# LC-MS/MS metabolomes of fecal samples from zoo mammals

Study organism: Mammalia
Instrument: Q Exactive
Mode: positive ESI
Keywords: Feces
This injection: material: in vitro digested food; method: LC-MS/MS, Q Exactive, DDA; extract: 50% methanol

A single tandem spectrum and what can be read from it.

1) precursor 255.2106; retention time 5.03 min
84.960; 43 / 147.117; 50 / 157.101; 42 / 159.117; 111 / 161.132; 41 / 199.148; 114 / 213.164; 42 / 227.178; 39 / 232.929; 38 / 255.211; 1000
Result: Ion formula C19H27+; adduct and structure open.
Peak assignments: 255.211: C19H27+ (precursor); 213.164: C16H21+ (loss of C3H6); 199.148: C15H19+ (loss of C4H8); 161.132: C12H17+ (loss of C7H10); 159.117: C12H15+ (loss of C7H12); 157.101: C12H13+ (loss of C7H14); 147.117: C11H15+
